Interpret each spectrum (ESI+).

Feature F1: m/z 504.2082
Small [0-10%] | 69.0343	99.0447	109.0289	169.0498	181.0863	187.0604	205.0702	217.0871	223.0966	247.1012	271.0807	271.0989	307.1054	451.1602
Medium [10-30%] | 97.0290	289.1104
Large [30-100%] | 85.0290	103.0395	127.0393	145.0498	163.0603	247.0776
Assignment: Ion C22H34NO12+, likely [M+NH4]+ of C22H30O12; structure open. tR 689 s.
Peak assignments: 85.0290 C4H5O2+; 97.0290 C5H5O2+; 99.0447 C5H7O2+; 103.0395 C4H7O3+; 109.0289 C6H5O2+; 127.0393 C6H7O3+; 145.0498 C6H9O4+; 163.0603 C6H11O5+; 169.0498 C8H9O4+; 181.0863 C10H13O3+; 187.0604 C8H11O5+

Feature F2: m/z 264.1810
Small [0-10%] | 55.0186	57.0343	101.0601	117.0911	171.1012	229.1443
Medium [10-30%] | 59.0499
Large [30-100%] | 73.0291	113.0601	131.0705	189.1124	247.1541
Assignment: Ion C12H26NO5+, likely [M+NH4]+ of C12H22O5; structure open. tR 698 s.
Ranked candidates for C12H22O5 [M+NH4]+: O=C1CCOCCCOCCCOCCCO1 (in silico), p=0.15; other, p=0.85
Peak assignments: 55.0186 C3H3O+; 57.0343 C3H5O+; 59.0499 C3H7O+; 73.0291 C3H5O2+; 101.0601 C5H9O2+; 113.0601 C6H9O2+; 117.0911 C6H13O2+; 131.0705 C6H11O3+; 189.1124 C9H17O4+ (loss of C3H9NO); 229.1443 C12H21O4+ (loss of H2O + NH3); 247.1541 C12H23O5+ (loss of NH3)

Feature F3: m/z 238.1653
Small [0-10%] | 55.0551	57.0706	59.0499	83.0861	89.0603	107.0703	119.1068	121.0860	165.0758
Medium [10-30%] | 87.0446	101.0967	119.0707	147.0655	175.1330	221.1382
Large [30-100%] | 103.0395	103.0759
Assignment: Ion formula C10H24NO5+; adduct and structure open. tR 699 s.
Peak assignments: 57.0706 C4H9+; 59.0499 C3H7O+; 87.0446 C4H7O2+; 101.0967 C6H13O+; 103.0395 C4H7O3+; 103.0759 C5H11O2+; 107.0703 C4H11O3+; 119.0707 C5H11O3+; 119.1068 C6H15O2+; 165.0758 C6H13O5+ (loss of C4H11N); 175.1330 C9H19O3+ (loss of CH5NO2); 221.1382 C10H21O5+ (loss of NH3)

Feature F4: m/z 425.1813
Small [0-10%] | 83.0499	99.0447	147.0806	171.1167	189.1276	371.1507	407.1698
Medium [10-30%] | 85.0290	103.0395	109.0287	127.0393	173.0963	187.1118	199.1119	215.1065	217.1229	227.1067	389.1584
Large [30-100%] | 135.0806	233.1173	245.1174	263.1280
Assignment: Ion C21H29O9+, likely [M+H]+ of C21H28O9; structure open. Class: Prenol lipids. tR 700 s.
Ranked candidates: CC(C=CC1(O)C(C)=CC(=O)CC1(C)COC(=O)CC(C)(O)CC(=O)O)=CC(=O)O as [M+H]+, p=0.43; CC(C=CC1(O)C(C)=CC(=O)CC1(C)CO)=CC(=O)OC(C)(CC(=O)O)CC(=O)O as [M+H]+, p=0.09; CC(C=CC1(O)C(C)=CC(=O)CC1(C)COC1OC(CO)C(O)C(O)C1O)=CC(=O)O as [M+H-H2O]+, p=0.05; other, p=0.43
Peak assignments: 83.0499 C5H7O+; 85.0290 C4H5O2+; 99.0447 C5H7O2+; 103.0395 C4H7O3+; 109.0287 C6H5O2+; 127.0393 C6H7O3+; 135.0806 C9H11O+; 147.0806 C10H11O+; 171.1167 C13H15+; 173.0963 C12H13O+; 187.1118 C13H15O+; 189.1276 C13H17O+; 199.1119 C14H15O+; 215.1065 C14H15O2+; 217.1229 C14H17O2+; 227.1067 C15H15O2+; 233.1173 C14H17O3+; 245.1174 C15H17O3+; 263.1280 C15H19O4+; 371.1507 C21H23O6+ (loss of 3 H2O); 407.1698 C21H27O8+ (loss of H2O)

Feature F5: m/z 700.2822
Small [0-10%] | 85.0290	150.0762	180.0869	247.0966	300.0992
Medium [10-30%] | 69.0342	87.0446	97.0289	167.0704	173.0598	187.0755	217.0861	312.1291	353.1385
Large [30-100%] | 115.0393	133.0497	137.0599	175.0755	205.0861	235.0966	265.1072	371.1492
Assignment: Ion C32H46NO16+, likely [M+NH4]+ of C32H42O16; structure open. tR 705 s.
Peak assignments: 69.0342 C4H5O+; 85.0290 C4H5O2+; 87.0446 C4H7O2+; 97.0289 C5H5O2+; 115.0393 C5H7O3+; 133.0497 C5H9O4+; 137.0599 C8H9O2+; 150.0762 C5H12NO4+; 167.0704 C9H11O3+; 173.0598 C11H9O2+; 175.0755 C11H11O2+; 180.0869 C6H14NO5+; 187.0755 C12H11O2+; 205.0861 C12H13O3+; 217.0861 C13H13O3+; 235.0966 C13H15O4+; 247.0966 C14H15O4+; 265.1072 C14H17O5+; 312.1291 C11H22NO9+; 353.1385 C21H21O5+; 371.1492 C21H23O6+

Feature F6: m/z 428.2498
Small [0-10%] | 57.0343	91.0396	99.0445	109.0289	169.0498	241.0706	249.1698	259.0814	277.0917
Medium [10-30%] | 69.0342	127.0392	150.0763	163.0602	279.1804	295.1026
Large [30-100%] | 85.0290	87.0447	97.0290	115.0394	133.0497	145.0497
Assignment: Ion C18H38NO10+, likely [M+NH4]+ of C18H34O10; structure open. tR 710 s.
Peak assignments: 69.0342 C4H5O+; 85.0290 C4H5O2+; 87.0447 C4H7O2+; 97.0290 C5H5O2+; 115.0394 C5H7O3+; 127.0392 C6H7O3+; 133.0497 C5H9O4+; 145.0497 C6H9O4+; 150.0763 C5H12NO4+; 163.0602 C6H11O5+; 279.1804 C13H27O6+

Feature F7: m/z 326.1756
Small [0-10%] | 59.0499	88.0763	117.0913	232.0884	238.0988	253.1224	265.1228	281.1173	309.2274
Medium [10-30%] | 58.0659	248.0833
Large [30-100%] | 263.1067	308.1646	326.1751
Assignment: Ion formula C20H24NO3+; adduct and structure open. tR 710 s.
Peak assignments: 58.0659 C3H8N+; 59.0499 C3H7O+; 88.0763 C4H10NO+; 117.0913 C6H13O2+; 248.0833 C17H12O2+•; 253.1224 C17H17O2+ (loss of C3H7NO); 263.1067 C18H15O2+ (loss of C2H9NO); 281.1173 C18H17O3+ (loss of C2H7N); 308.1646 C20H22NO2+ (loss of H2O); 326.1751 precursor

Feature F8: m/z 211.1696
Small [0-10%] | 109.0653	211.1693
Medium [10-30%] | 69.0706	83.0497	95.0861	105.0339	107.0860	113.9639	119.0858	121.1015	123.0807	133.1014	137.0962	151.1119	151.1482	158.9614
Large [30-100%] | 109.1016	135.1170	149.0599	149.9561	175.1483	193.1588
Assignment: Ion formula C13H23O2+; adduct and structure open. tR 716 s.
Peak assignments: 69.0706 C5H9+; 83.0497 C5H7O+; 95.0861 C7H11+; 107.0860 C8H11+; 109.0653 C7H9O+; 109.1016 C8H13+; 121.1015 C9H13+ (loss of C4H10O2); 123.0807 C8H11O+ (loss of C5H12O); 133.1014 C10H13+ (loss of C3H10O2); 135.1170 C10H15+ (loss of C3H8O2); 137.0962 C9H13O+ (loss of C4H10O); 151.1119 C10H15O+ (loss of C3H8O); 151.1482 C11H19+ (loss of C2H4O2); 175.1483 C13H19+ (loss of 2 H2O); 193.1588 C13H21O+ (loss of H2O); 211.1693 precursor

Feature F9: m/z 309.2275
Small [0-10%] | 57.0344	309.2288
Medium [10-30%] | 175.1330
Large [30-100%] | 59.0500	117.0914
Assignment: Ion formula C15H33O6+; adduct and structure open. Class: Organooxygen compounds. tR 723 s.
Peak assignments: 57.0344 C3H5O+; 59.0500 C3H7O+; 117.0914 C6H13O2+; 175.1330 C9H19O3+; 309.2288 precursor

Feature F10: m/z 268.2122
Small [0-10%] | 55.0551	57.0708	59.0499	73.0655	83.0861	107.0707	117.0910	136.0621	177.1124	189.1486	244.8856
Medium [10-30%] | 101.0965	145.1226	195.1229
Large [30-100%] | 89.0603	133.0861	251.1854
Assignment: Best structure, with high confidence: Tetraethyleneglycol monobutyl ether, CCCCOCCOCCOCCOCCO (C12H26O5, [M+NH4]+). Class: Organooxygen compounds. tR 725 s.
Ranked candidates for C12H26O5 [M+NH4]+: Tetraethyleneglycol monobutyl ether, CCCCOCCOCCOCCOCCO, p=0.91; other, p=0.09
Peak assignments: 55.0551 C4H7+; 57.0708 C4H9+ (*CCCC); 59.0499 C3H7O+; 83.0861 C6H11+; 89.0603 C4H9O2+ (*CCOCCO); 101.0965 C6H13O+ (*CCOCCCC); 107.0707 C4H11O3+ (*OCCOCCO); 133.0861 C6H13O3+ (*CCOCCOCCO); 145.1226 C8H17O2+ (*CCOCCOCCCC); 189.1486 C10H21O3+ (*CCOCCOCCOCCCC); 195.1229 C8H19O5+ (*OCCOCCOCCOCCO); 251.1854 C12H27O5+ (loss of NH3)

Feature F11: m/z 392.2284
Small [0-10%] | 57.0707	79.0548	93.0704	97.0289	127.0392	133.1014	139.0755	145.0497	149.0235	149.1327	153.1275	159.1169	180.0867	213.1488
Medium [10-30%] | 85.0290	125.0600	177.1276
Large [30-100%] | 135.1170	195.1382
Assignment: C18H30O8, seen as [M+NH4]+. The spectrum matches 2-[2-[(Z)-pent-2-enyl]-3-[3,4,5-trihydroxy-6-(hydroxymethyl)oxan-2-yl]oxycyclopentyl]acetic acid, OC1C(OC2CCC(CC(=O)O)C2CC=CCC)OC(CO)C(O)C1O (MSI level 2). Isomers are not excluded. tR 729 s.
Peak assignments: 85.0290 C4H5O2+; 125.0600 C7H9O2+; 127.0392 C6H7O3+; 133.1014 C10H13+; 135.1170 C10H15+; 139.0755 C8H11O2+; 145.0497 C6H9O4+; 149.1327 C11H17+; 153.1275 C10H17O+; 177.1276 C12H17O+; 180.0867 C6H14NO5+; 195.1382 C12H19O2+; 213.1488 C12H21O3+

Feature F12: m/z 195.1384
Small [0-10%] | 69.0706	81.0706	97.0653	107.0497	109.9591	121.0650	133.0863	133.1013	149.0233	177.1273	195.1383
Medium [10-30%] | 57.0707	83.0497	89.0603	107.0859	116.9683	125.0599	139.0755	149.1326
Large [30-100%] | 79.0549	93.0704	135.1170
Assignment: Ion formula C12H19O2+; adduct and structure open. tR 731 s.
Peak assignments: 57.0707 C4H9+; 69.0706 C5H9+; 79.0549 C6H7+; 81.0706 C6H9+; 83.0497 C5H7O+; 93.0704 C7H9+; 97.0653 C6H9O+ (loss of C6H10O); 107.0497 C7H7O+ (loss of C5H12O); 107.0859 C8H11+ (loss of C4H8O2); 121.0650 C8H9O+ (loss of C4H10O); 125.0599 C7H9O2+ (loss of C5H10); 133.1013 C10H13+ (loss of C2H6O2); 135.1170 C10H15+ (loss of C2H4O2); 139.0755 C8H11O2+ (loss of C4H8); 149.1326 C11H17+ (loss of CH2O2); 177.1273 C12H17O+ (loss of H2O); 195.1383 precursor

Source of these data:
Organism: Piper nigrum
Acquired on: Q Exactive
Material: leaf
Title: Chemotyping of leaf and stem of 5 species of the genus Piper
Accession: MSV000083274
